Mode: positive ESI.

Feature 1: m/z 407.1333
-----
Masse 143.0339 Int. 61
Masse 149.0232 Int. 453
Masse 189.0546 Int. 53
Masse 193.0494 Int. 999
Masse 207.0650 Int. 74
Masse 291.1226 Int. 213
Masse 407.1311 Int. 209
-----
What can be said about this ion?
Tentative composition C20H23O9+. Estimated probability 0.83. RT = 724 s.
Fragment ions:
  407.1311: C20H23O9+ precursor
  291.1226: C16H19O5+ (loss of C4H4O4)
  207.0650: C11H11O4+
  193.0494: C10H9O4+
  189.0546: C11H9O3+
  149.0232: C8H5O3+
  143.0339: C6H7O4+

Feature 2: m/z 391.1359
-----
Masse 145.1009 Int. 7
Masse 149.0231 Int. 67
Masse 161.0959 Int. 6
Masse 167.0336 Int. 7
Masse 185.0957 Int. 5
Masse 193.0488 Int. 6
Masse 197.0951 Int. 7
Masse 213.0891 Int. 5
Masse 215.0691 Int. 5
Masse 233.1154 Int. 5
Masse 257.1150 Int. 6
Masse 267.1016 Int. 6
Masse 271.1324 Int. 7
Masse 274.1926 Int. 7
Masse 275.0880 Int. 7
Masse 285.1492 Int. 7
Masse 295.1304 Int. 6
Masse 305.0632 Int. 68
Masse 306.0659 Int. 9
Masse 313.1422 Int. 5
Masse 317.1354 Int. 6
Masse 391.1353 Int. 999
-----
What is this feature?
C18H24NaO8+; most likely C18H24O8 as [M+Na]+. No structure assigned. Estimated probability 0.94. RT = 797 s.
Fragment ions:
  391.1353: C18H24NaO8+ precursor
  317.1354: C16H22NaO5+ (loss of C2H2O3)
  305.0632: C13H14NaO7+ (loss of C5H10O)
  295.1304: C17H20NaO3+ (loss of CH4O5)
  275.0880: C13H16NaO5+ (loss of C5H8O3)
  271.1324: C17H19O3+ (loss of CH5NaO5)
  267.1016: C17H15O3+ (loss of CH9NaO5)
  257.1150: C14H18NaO3+ (loss of C4H6O5)
  215.0691: C13H11O3+ (loss of C5H13NaO5)
  213.0891: C12H14NaO2+ (loss of C6H10O6)
  197.0951: C14H13O+ (loss of C4H11NaO7)
  193.0488: C10H9O4+ (loss of C8H15NaO4)
  185.0957: C13H13O+
  167.0336: C8H7O4+
  161.0959: C11H13O+
  149.0231: C8H5O3+
  145.1009: C11H13+

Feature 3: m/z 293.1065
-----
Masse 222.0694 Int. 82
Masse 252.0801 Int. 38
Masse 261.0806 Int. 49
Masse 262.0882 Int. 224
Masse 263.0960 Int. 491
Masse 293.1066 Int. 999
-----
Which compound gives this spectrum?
Formula only (level 4): C13H16N4O2S, [M+H]+. RT = 149 s.
Fragment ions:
  293.1066: C13H17N4O2S+ precursor
  263.0960: C12H15N4OS+ (loss of CH2O)
  262.0882: C12H14N4OS+•
  261.0806: C12H13N4OS+ (loss of CH4O)
  252.0801: C11H14N3O2S+ (loss of C2H3N)
  222.0694: C10H12N3OS+ (loss of C3H5NO)

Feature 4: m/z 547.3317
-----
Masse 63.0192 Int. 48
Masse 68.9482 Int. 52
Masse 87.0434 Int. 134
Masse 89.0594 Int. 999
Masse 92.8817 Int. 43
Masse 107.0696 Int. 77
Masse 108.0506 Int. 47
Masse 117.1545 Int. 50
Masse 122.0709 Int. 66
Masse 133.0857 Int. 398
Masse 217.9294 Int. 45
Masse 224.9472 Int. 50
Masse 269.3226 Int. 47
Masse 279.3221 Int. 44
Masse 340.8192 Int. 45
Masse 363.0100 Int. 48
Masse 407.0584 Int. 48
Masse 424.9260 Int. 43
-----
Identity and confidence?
Ion formula C24H51O13+; adduct and structure open. Another ion of the same compound would help confirm this. Estimated probability 0.92. RT = 410 s.
Fragment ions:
  133.0857: C6H13O3+
  107.0696: C4H11O3+
  89.0594: C4H9O2+
  87.0434: C4H7O2+

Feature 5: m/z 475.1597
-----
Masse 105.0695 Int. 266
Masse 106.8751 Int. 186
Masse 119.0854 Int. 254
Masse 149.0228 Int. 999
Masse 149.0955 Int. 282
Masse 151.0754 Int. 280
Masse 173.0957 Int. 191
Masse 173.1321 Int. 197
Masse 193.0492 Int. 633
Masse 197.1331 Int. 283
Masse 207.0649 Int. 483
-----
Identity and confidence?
Tentative composition C24H27O10+. Estimated probability 0.58. RT = 822 s.
Fragment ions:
  207.0649: C11H11O4+
  197.1331: C15H17+
  193.0492: C10H9O4+
  173.1321: C13H17+
  173.0957: C12H13O+
  151.0754: C9H11O2+
  149.0955: C10H13O+
  149.0228: C8H5O3+
  119.0854: C9H11+
  105.0695: C8H9+

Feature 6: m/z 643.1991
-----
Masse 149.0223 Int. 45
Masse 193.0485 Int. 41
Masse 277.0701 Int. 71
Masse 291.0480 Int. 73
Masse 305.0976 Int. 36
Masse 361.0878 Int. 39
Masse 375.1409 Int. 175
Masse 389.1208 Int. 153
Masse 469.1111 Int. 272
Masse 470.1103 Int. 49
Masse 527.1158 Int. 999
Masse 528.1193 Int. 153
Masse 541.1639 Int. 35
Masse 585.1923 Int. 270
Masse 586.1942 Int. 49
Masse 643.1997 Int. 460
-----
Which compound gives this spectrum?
C30H36NaO14+; most likely C30H36O14 as [M+Na]+. No structure assigned. Estimated probability 0.91. RT = 860 s.
Fragment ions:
  643.1997: C30H36NaO14+ precursor
  585.1923: C28H34NaO12+ (loss of C2H2O2)
  527.1158: C24H24NaO12+ (loss of C6H12O2)
  389.1208: C18H22NaO8+
  375.1409: C18H24NaO7+
  291.0480: C12H12NaO7+
  277.0701: C14H13O6+
  193.0485: C10H9O4+
  149.0223: C8H5O3+

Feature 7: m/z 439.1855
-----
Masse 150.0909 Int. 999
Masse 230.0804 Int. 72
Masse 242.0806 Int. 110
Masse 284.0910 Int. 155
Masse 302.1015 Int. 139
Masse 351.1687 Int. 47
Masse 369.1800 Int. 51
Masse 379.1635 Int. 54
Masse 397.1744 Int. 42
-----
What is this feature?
Ion formula C24H27N2O6+; adduct and structure open. Estimated probability 0.95. RT = 751 s.
Fragment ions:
  397.1744: C22H25N2O5+ (loss of C2H2O)
  379.1635: C22H23N2O4+ (loss of C2H4O2)
  369.1800: C21H25N2O4+ (loss of C3H2O2)
  351.1687: C21H23N2O3+ (loss of C3H4O3)
  302.1015: C16H16NO5+ (loss of C8H11NO)
  284.0910: C16H14NO4+ (loss of C8H13NO2)
  242.0806: C14H12NO3+ (loss of C10H15NO3)
  230.0804: C13H12NO3+
  150.0909: C9H12NO+

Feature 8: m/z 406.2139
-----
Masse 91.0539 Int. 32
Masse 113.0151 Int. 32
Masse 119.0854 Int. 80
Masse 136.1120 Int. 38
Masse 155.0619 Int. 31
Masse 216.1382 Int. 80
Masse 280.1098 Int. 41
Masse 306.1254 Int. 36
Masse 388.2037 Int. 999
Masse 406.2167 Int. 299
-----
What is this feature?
C23H33ClNO3+; most likely C23H32ClNO3 as [M+H]+. No structure assigned. Estimated probability 0.90. RT = 422 s.
Fragment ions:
  406.2167: C23H33ClNO3+ precursor
  388.2037: C23H31ClNO2+ (loss of H2O)
  280.1098: C15H19ClNO2+ (loss of C8H14O)
  216.1382: C14H18NO+ (loss of C9H15ClO2)
  119.0854: C9H11+
Candidates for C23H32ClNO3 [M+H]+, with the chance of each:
  halichlorine, CC1C=CC(O)C=C(Cl)CCOC(=O)C2=CCC3CCCC4(CCCC14)N3C2: 19%
  other: 81%

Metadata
Source given for the study: environmental samples
Acquired on: Q Exactive
Preparation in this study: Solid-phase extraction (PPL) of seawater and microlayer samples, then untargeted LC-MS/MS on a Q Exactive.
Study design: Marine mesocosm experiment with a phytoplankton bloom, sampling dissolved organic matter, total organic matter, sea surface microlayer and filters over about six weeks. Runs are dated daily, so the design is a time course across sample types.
This injection: setting: seaspray mesocosm; material: dissolved organic matter; extract: solid-phase extraction (PPL)
Project: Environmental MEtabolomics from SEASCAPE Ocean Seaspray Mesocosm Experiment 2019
